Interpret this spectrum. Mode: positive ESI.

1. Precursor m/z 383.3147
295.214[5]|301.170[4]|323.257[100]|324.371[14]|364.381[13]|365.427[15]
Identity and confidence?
C21H44NaO4+; most likely C21H44O4 as [M+Na]+. No structure assigned. Another ion of the same compound would help confirm this. Confidence 0.91. RT 10.8 min.
Peak formulas, by exact mass: 323.257 C18H36NaO3+

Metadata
Organism or sample type: Homo sapiens
MS platform: LTQ Orbitrap Velos
Sample: time: 48 h; strain: HEK293T; treatment: viral protein S plasmid; material: cells
Dataset: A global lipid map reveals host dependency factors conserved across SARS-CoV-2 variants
